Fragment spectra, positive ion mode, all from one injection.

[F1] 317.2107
msms = [(56.050,435),(56.057,324),(65.038,442,"C5H5+"),(67.054,999,"C5H7+"),(69.069,346,"C5H9+"),(79.016,308),(91.054,865,"C7H7+"),(93.068,670),(96.943,210),(105.070,601,"C8H9+"),(127.054,342,"C10H7+"),(143.086,298,"C11H11+"),(156.096,148),(157.063,280),(161.095,319,"C11H13O+"),(191.827,230),(192.068,344),(286.090,256)]
What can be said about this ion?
Composition C20H29O3+; not identified further. Estimated probability 0.97. Observed at 3.5 min.
Chance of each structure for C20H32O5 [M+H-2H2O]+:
0.17 PGI2, CCCCCC(O)C=CC1C(O)CC2OC(=CCCCC(=O)O)CC21
0.07 Prostaglandin H2, CCCCCC(O)C=CC1C2CC(OO2)C1CC=CCCCC(=O)O
0.04 Prostaglandin E2, CCCCCC(O)C=CC1C(O)CC(=O)C1CC=CCCCC(=O)O
0.72 not listed

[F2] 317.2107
msms = [(55.055,843,"C4H7+"),(67.054,999,"C5H7+"),(77.039,350,"C6H5+"),(79.054,320,"C6H7+"),(81.071,259,"C6H9+"),(91.054,719,"C7H7+"),(105.069,266,"C8H9+"),(117.071,440),(121.064,629,"C8H9O+"),(131.086,657,"C10H11+"),(135.083,315),(141.068,252),(143.086,563,"C11H11+"),(156.079,578),(159.081,725,"C11H11O+"),(195.089,291),(249.110,247),(267.842,386)]
Which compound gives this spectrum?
Composition C20H29O3+; not identified further. Estimated probability 0.98. Observed at 3.3 min.
Chance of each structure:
0.11 PGI2, CCCCCC(O)C=CC1C(O)CC2OC(=CCCCC(=O)O)CC21 as [M+H-2H2O]+
0.04 Prostaglandin E2, CCCCCC(O)C=CC1C(O)CC(=O)C1CC=CCCCC(=O)O as [M+H-2H2O]+
0.03 PGD2 (LMFA03010004), CCCCCC(O)C=CC1C(=O)CC(O)C1CC=CCCCC(=O)O as [M+H-2H2O]+
0.03 CCCCCC=CCC1C(=O)C=CC1=CC=CCCCC(=O)O as [M+H]+
0.79 not listed

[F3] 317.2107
msms = [(57.070,562,"C4H9+"),(59.049,586,"C3H7O+"),(69.033,572,"C4H5O+"),(69.068,534),(91.052,459),(93.070,253,"C7H9+"),(105.069,999,"C8H9+"),(109.103,589),(121.103,245),(136.086,280),(147.118,264),(155.085,644,"C12H11+"),(161.094,353),(161.135,352),(163.112,368,"C11H15O+"),(185.135,311),(217.157,231,"C15H21O+"),(241.159,581,"C17H21O+ loss of C3H8O2")]
Which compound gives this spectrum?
Composition C20H29O3+; not identified further. Estimated probability 1.00. Observed at 2.8 min.

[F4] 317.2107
msms = [(55.055,218,"C4H7+"),(67.055,266),(69.033,131,"C4H5O+"),(73.029,501,"C3H5O2+"),(77.036,329),(81.069,899,"C6H9+"),(103.055,362,"C8H7+"),(105.069,999,"C8H9+"),(114.916,323),(120.042,235),(131.083,290),(132.055,327),(143.085,408,"C11H11+"),(150.995,199),(156.085,185),(160.081,450),(166.076,190),(175.103,178)]
Identity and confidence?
Composition C20H29O3+; not identified further. Estimated probability 0.99. Observed at 1.5 min.
Chance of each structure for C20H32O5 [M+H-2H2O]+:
0.12 PGI2, CCCCCC(O)C=CC1C(O)CC2OC(=CCCCC(=O)O)CC21
0.06 Prostaglandin H2, CCCCCC(O)C=CC1C2CC(OO2)C1CC=CCCCC(=O)O
0.04 PGD2 (LMFA03010004), CCCCCC(O)C=CC1C(=O)CC(O)C1CC=CCCCC(=O)O
0.78 not listed

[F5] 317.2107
msms = [(51.022,448,"C4H3+"),(53.039,999,"C4H5+"),(55.018,476,"C3H3O+"),(77.039,583,"C6H5+"),(81.071,655,"C6H9+"),(91.054,409,"C7H7+"),(93.069,680,"C7H9+"),(99.044,654,"C5H7O2+"),(105.069,905,"C8H9+"),(120.950,585),(128.061,429),(131.071,662,"C6H11O3+"),(142.077,951,"C11H10+•"),(145.100,528),(146.073,436,"C10H10O+•"),(160.118,495),(167.087,675),(183.078,521)]
Identity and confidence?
Composition C20H29O3+; not identified further. Estimated probability 0.95. Observed at 1.8 min.

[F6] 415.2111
msms = [(55.017,63),(55.053,82),(57.033,95,"C3H5O+"),(62.982,84),(79.054,172,"C6H7+"),(87.044,115,"C4H7O2+"),(89.061,99),(91.054,78,"C7H7+"),(99.044,84,"C5H7O2+"),(107.083,100),(115.052,79),(119.085,999,"C9H11+"),(120.088,278),(180.065,43),(183.028,145,"C8H7O5+"),(195.065,79,"C10H11O4+"),(234.863,45),(318.220,65)]
Best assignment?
Composition C24H31O6+; not identified further. Estimated probability 0.93. Observed at 1.5 min.

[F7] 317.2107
msms = [(53.039,304,"C4H5+"),(55.053,460,"C4H7+"),(57.034,294,"C3H5O+"),(57.069,260,"C4H9+"),(67.054,243,"C5H7+"),(69.070,305,"C5H9+"),(81.069,196,"C6H9+"),(91.054,999,"C7H7+"),(93.070,619,"C7H9+"),(94.073,280),(103.903,186),(107.084,276),(115.056,157),(123.076,174),(129.069,287,"C10H9+"),(143.085,190,"C11H11+"),(157.095,182),(185.098,175)]
Annotation?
Composition C20H29O3+; not identified further. Estimated probability 0.99. Observed at 3.2 min.

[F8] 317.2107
msms = [(67.055,999,"C5H7+"),(79.054,604,"C6H7+"),(81.069,581,"C6H9+"),(84.056,385),(84.955,463),(91.055,369,"C7H7+"),(93.071,473,"C7H9+"),(98.982,384),(105.070,677,"C8H9+"),(121.100,543,"C9H13+"),(128.061,280),(129.069,268,"C10H9+"),(135.118,385,"C10H15+"),(147.079,403),(186.128,310),(195.118,308),(198.867,339),(222.086,529)]
What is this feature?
Composition C20H29O3+; not identified further. Estimated probability 0.99. Observed at 1.9 min.

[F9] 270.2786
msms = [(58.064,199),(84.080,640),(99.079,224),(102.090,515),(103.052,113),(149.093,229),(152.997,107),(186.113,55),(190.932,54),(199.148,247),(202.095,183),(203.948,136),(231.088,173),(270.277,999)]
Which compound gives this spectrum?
Unknown. Observed at 3.5 min.

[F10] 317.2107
msms = [(55.018,285,"C3H3O+"),(67.053,204),(71.085,187,"C5H11+"),(77.039,999,"C6H5+"),(81.070,581,"C6H9+"),(91.054,718,"C7H7+"),(93.068,372),(94.073,240),(105.069,527,"C8H9+"),(115.054,341,"C9H7+"),(119.047,446),(119.084,273),(131.074,250),(141.069,202,"C11H9+"),(158.103,330),(165.070,278,"C13H9+"),(171.859,269),(186.128,312)]
Identity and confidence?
Composition C20H29O3+; not identified further. Estimated probability 1.00. Observed at 3.6 min.

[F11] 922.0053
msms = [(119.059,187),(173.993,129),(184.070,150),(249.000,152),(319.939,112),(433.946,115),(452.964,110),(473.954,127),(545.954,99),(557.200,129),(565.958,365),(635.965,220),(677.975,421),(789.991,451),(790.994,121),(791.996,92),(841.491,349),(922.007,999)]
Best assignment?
Unassigned. Observed at 2.9 min.

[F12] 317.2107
msms = [(53.037,305),(57.069,333,"C4H9+"),(67.054,422,"C5H7+"),(78.043,183),(79.053,761,"C6H7+"),(91.054,999,"C7H7+"),(92.059,310),(93.069,605),(96.089,96),(105.071,213),(107.035,148),(107.086,662,"C8H11+"),(117.071,244),(123.080,146,"C8H11O+"),(131.086,188),(158.109,97),(188.078,153),(198.100,180)]
Best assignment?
Composition C20H29O3+; not identified further. Estimated probability 1.00. Observed at 2.1 min.
Chance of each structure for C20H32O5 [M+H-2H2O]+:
0.11 PGI2, CCCCCC(O)C=CC1C(O)CC2OC(=CCCCC(=O)O)CC21
0.05 Prostaglandin H2, CCCCCC(O)C=CC1C2CC(OO2)C1CC=CCCCC(=O)O
0.84 not listed

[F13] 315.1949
msms = [(55.054,999,"C4H7+"),(56.049,293),(79.054,598,"C6H7+"),(80.059,592),(81.070,471,"C6H9+"),(83.976,530),(84.958,398),(91.054,551,"C7H7+"),(94.070,379),(106.075,419),(107.085,495,"C8H11+"),(117.069,419,"C9H9+"),(119.086,567,"C9H11+"),(131.086,660,"C10H11+"),(145.101,590,"C11H13+"),(147.079,349),(173.132,318,"C13H17+"),(213.127,290,"C15H17O+")]
Annotation?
Composition C20H27O3+; not identified further. Estimated probability 0.99. Observed at 2.3 min.

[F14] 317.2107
msms = [(67.054,404,"C5H7+"),(68.060,275),(81.069,312,"C6H9+"),(93.069,666,"C7H9+"),(105.069,886,"C8H9+"),(119.085,328,"C9H11+"),(129.069,903,"C10H9+"),(139.112,650,"C9H15O+"),(141.070,406,"C11H9+"),(143.085,999,"C11H11+"),(145.065,496,"C10H9O+"),(152.060,215),(159.081,370),(161.116,301),(163.112,485,"C11H15O+"),(173.084,211),(181.099,514),(238.870,299)]
Best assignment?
Composition C20H29O3+; not identified further. Estimated probability 0.99. Observed at 3.1 min.

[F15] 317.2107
msms = [(53.039,514,"C4H5+"),(79.054,491,"C6H7+"),(81.069,865),(91.053,338,"C7H7+"),(93.070,999,"C7H9+"),(103.054,365,"C8H7+"),(105.069,708,"C8H9+"),(107.084,616),(121.062,257),(121.099,413),(127.052,384),(131.047,339),(135.080,575,"C9H11O+"),(142.078,395,"C11H10+•"),(154.079,360),(168.090,270),(186.139,250),(200.116,425)]
What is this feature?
Composition C20H29O3+; not identified further. Estimated probability 0.99. Observed at 3.5 min.

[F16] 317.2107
msms = [(55.053,520),(57.070,524,"C4H9+"),(59.048,497,"C3H7O+"),(65.039,435,"C5H5+"),(67.053,253,"C5H7+"),(79.054,929,"C6H7+"),(91.055,863,"C7H7+"),(92.063,505,"C7H8+•"),(93.070,999,"C7H9+"),(94.072,389),(105.069,725,"C8H9+"),(117.071,818),(121.062,365),(125.899,386),(129.069,340),(133.064,524,"C9H9O+"),(158.108,350,"C12H14+•"),(177.101,394)]
Best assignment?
Composition C20H29O3+; not identified further. Estimated probability 0.99. Observed at 3.7 min.
Chance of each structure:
0.07 PGI2, CCCCCC(O)C=CC1C(O)CC2OC(=CCCCC(=O)O)CC21 as [M+H-2H2O]+
0.04 Prostaglandin H2, CCCCCC(O)C=CC1C2CC(OO2)C1CC=CCCCC(=O)O as [M+H-2H2O]+
0.03 15-deoxy-PGJ2, CCCCCC=CC=C1C(=O)C=CC1CC=CCCCC(=O)O as [M+H]+
0.86 not listed

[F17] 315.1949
msms = [(56.049,367),(67.054,293,"C5H7+"),(71.048,190,"C4H7O+"),(77.039,999,"C6H5+"),(91.054,428,"C7H7+"),(94.029,204),(105.070,588,"C8H9+"),(111.890,339),(115.053,480),(117.068,212),(119.086,347,"C9H11+"),(129.069,197,"C10H9+"),(130.077,212,"C10H10+•"),(143.082,234),(155.082,237),(184.113,210),(194.101,203),(201.115,226)]
What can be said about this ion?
Composition C20H27O3+; not identified further. Estimated probability 0.99. Observed at 3.6 min.

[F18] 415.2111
msms = [(53.039,51,"C4H5+"),(59.049,113,"C3H7O+"),(65.019,113),(67.055,44,"C5H7+"),(71.049,140,"C4H7O+"),(84.959,64),(91.054,71,"C7H7+"),(92.059,186),(103.040,119),(107.085,94,"C8H11+"),(115.054,88,"C9H7+"),(119.085,999,"C9H11+"),(120.090,73),(129.054,63,"C6H9O3+"),(133.063,66),(139.990,44),(197.878,33),(254.832,94)]
Best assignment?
Composition C24H31O6+; not identified further. Estimated probability 0.91. Observed at 2.3 min.

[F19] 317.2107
msms = [(56.049,903),(57.070,937,"C4H9+"),(67.055,999,"C5H7+"),(87.063,443),(103.054,389,"C8H7+"),(105.071,283),(129.069,408,"C10H9+"),(149.096,365,"C10H13O+"),(155.087,666),(170.099,272),(173.095,800,"C12H13O+"),(197.131,417,"C15H17+"),(215.140,612),(230.117,354),(238.172,539,"C18H22+•"),(252.121,369),(252.171,673,"C15H24O3+•"),(255.211,900,"C19H27+ loss of CH2O3")]
Best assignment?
Composition C20H29O3+; not identified further. Estimated probability 0.96. Observed at 1.7 min.

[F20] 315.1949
msms = [(77.041,199),(102.090,333),(121.064,169,"C8H9O+"),(157.100,199,"C12H13+"),(163.112,220,"C11H15O+"),(173.131,161,"C13H17+"),(187.072,172),(187.111,999,"C13H15O+"),(213.162,232),(217.120,153),(234.119,174),(243.136,211),(243.210,166,"C18H27+ loss of C2O3"),(251.179,192,"C19H23+ loss of CH2O2 + H2O"),(261.149,175,"C16H21O3+ loss of C4H6"),(271.205,784,"C19H27O+ loss of CO2"),(297.333,175),(315.192,349,"C20H27O3+ (precursor)")]
What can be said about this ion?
Composition C20H27O3+; not identified further. Estimated probability 0.92. Observed at 3.3 min.
Chance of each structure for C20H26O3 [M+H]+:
0.10 CC(C)c1ccc2c(c1)C(=O)CC1C(C)(C(=O)O)CCCC21C
0.90 not listed

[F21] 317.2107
msms = [(55.053,361,"C4H7+"),(59.049,418,"C3H7O+"),(69.069,999,"C5H9+"),(73.938,482),(77.039,602,"C6H5+"),(78.041,517),(79.053,483,"C6H7+"),(91.054,732,"C7H7+"),(93.071,302,"C7H9+"),(105.032,340,"C7H5O+"),(105.070,288,"C8H9+"),(129.070,261,"C10H9+"),(139.899,393),(142.085,229),(145.100,340,"C11H13+"),(147.116,385,"C11H15+"),(159.070,293),(183.079,173)]
What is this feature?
Composition C20H29O3+; not identified further. Estimated probability 0.96. Observed at 2.0 min.
Chance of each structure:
0.07 PGI2, CCCCCC(O)C=CC1C(O)CC2OC(=CCCCC(=O)O)CC21 as [M+H-2H2O]+
0.05 Prostaglandin H2, CCCCCC(O)C=CC1C2CC(OO2)C1CC=CCCCC(=O)O as [M+H-2H2O]+
0.04 PGD2 (LMFA03010004), CCCCCC(O)C=CC1C(=O)CC(O)C1CC=CCCCC(=O)O as [M+H-2H2O]+
0.04 15-deoxy-PGJ2, CCCCCC=CC=C1C(=O)C=CC1CC=CCCCC(=O)O as [M+H]+
0.80 not listed

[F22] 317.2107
msms = [(51.023,565,"C4H3+"),(51.939,306),(53.039,308,"C4H5+"),(55.052,360),(67.054,491,"C5H7+"),(77.038,461,"C6H5+"),(79.054,999,"C6H7+"),(91.055,443,"C7H7+"),(95.085,159,"C7H11+"),(103.054,243,"C8H7+"),(130.075,420),(131.086,562,"C10H11+"),(132.096,177),(133.064,283,"C9H9O+"),(141.069,322,"C11H9+"),(167.082,227),(185.095,173),(195.118,189)]
Annotation?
Composition C20H29O3+; not identified further. Estimated probability 0.99. Observed at 3.6 min.
Chance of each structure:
0.09 PGI2, CCCCCC(O)C=CC1C(O)CC2OC(=CCCCC(=O)O)CC21 as [M+H-2H2O]+
0.03 15-deoxy-PGJ2, CCCCCC=CC=C1C(=O)C=CC1CC=CCCCC(=O)O as [M+H]+
0.88 not listed

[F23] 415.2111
msms = [(56.966,241),(59.049,58,"C3H7O+"),(69.034,288,"C4H5O+"),(77.037,109),(90.958,45),(90.976,126),(91.054,447,"C7H7+"),(92.055,198),(93.069,182,"C7H9+"),(103.039,178,"C4H7O3+"),(103.052,297),(107.086,230,"C8H11+"),(115.053,45,"C9H7+"),(119.086,999,"C9H11+"),(183.079,159,"C13H11O+"),(229.990,70),(248.827,231)]
Identity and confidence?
Composition C24H31O6+; not identified further. Estimated probability 0.91. Observed at 3.2 min.
Chance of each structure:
0.30 Schizandrin, COc1cc2c(c(OC)c1OC)-c1c(cc(OC)c(OC)c1OC)CC(C)(O)C(C)C2 as [M+H-H2O]+
0.04 CCc1ccc(C2OC3COC(c4ccc(CC)cc4)OC3C(C(O)CO)O2)cc1 as [M+H]+
0.66 not listed

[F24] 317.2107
msms = [(55.052,306),(59.049,459,"C3H7O+"),(65.039,906,"C5H5+"),(67.055,465,"C5H7+"),(77.040,594),(79.054,999,"C6H7+"),(91.054,410,"C7H7+"),(95.084,326),(102.045,484,"C8H6+•"),(103.054,319,"C8H7+"),(104.061,524),(105.033,346,"C7H5O+"),(105.069,583,"C8H9+"),(119.086,740,"C9H11+"),(128.060,272),(138.911,270),(204.053,519),(226.134,290)]
Best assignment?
Composition C20H29O3+; not identified further. Estimated probability 0.99. Observed at 3.4 min.
Chance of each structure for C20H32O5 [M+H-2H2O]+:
0.06 PGI2, CCCCCC(O)C=CC1C(O)CC2OC(=CCCCC(=O)O)CC21
0.04 Prostaglandin H2, CCCCCC(O)C=CC1C2CC(OO2)C1CC=CCCCC(=O)O
0.90 not listed

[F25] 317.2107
msms = [(55.054,999,"C4H7+"),(68.057,614),(77.038,692,"C6H5+"),(79.055,515,"C6H7+"),(82.072,361),(91.055,468,"C7H7+"),(92.060,107),(93.071,372),(105.070,425,"C8H9+"),(117.068,340),(118.064,171),(128.062,614,"C10H8+•"),(131.083,419),(142.078,363,"C11H10+•"),(143.084,495,"C11H11+"),(145.100,258,"C11H13+"),(168.089,181),(208.085,398)]
What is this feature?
Composition C20H29O3+; not identified further. Estimated probability 0.94. Observed at 2.7 min.

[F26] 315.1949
msms = [(55.018,188,"C3H3O+"),(79.054,507,"C6H7+"),(91.054,999,"C7H7+"),(93.070,305,"C7H9+"),(103.054,376,"C8H7+"),(105.070,274,"C8H9+"),(115.055,533,"C9H7+"),(116.059,197),(117.068,362),(127.053,171),(128.061,205),(129.068,221),(133.064,266,"C9H9O+"),(154.077,341,"C12H10+•"),(155.087,204),(157.062,196),(167.085,269,"C13H11+"),(171.082,358)]
Identity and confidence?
Composition C20H27O3+; not identified further. Estimated probability 0.99. Observed at 3.6 min.

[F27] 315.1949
msms = [(53.039,677,"C4H5+"),(55.054,505,"C4H7+"),(57.070,999,"C4H9+"),(77.037,306),(81.069,349,"C6H9+"),(91.054,478,"C7H7+"),(92.057,529),(93.068,458),(105.070,859,"C8H9+"),(117.068,539),(118.071,329),(128.061,551,"C10H8+•"),(130.078,358,"C10H10+•"),(131.085,529,"C10H11+"),(169.097,385),(178.903,314),(181.103,277),(195.119,528)]
Which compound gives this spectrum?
Composition C20H27O3+; not identified further. Estimated probability 0.99. Observed at 2.4 min.

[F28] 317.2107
msms = [(67.054,999,"C5H7+"),(69.070,143,"C5H9+"),(77.039,98,"C6H5+"),(79.053,730,"C6H7+"),(91.055,684,"C7H7+"),(93.068,148),(95.084,493),(107.046,208),(107.086,97,"C8H11+"),(117.069,670,"C9H9+"),(134.059,121),(143.084,303),(157.101,275,"C12H13+"),(172.086,270),(174.125,285),(183.082,311),(195.116,235),(223.149,99,"C17H19+ loss of C3H10O3")]
What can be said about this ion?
Composition C20H29O3+; not identified further. Estimated probability 0.99. Observed at 2.7 min.
Chance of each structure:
0.15 PGI2, CCCCCC(O)C=CC1C(O)CC2OC(=CCCCC(=O)O)CC21 as [M+H-2H2O]+
0.07 PGD2 (LMFA03010004), CCCCCC(O)C=CC1C(=O)CC(O)C1CC=CCCCC(=O)O as [M+H-2H2O]+
0.04 15-deoxy-PGJ2, CCCCCC=CC=C1C(=O)C=CC1CC=CCCCC(=O)O as [M+H]+
0.74 not listed

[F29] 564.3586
msms = [(57.069,118,"C4H9+"),(87.044,188,"C4H7O2+"),(89.060,999,"C4H9O2+"),(102.054,372),(133.086,475,"C6H13O3+"),(134.090,156),(135.088,265),(166.063,220,"C9H10O3+•"),(177.113,95),(265.160,67),(268.182,74),(403.109,49),(487.208,60),(506.159,180),(521.249,76),(534.262,370),(548.336,131)]
Which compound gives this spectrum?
Composition C24H54NO13+; not identified further. Estimated probability 0.93. Observed at 3.6 min.

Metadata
Mass spectrometer: 6545 Q-TOF LC/MS
Study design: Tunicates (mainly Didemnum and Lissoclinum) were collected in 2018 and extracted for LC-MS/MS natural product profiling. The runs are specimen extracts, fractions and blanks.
Run type: blank
Method: Agilent 6545 Q-TOF LC/MS
Dataset: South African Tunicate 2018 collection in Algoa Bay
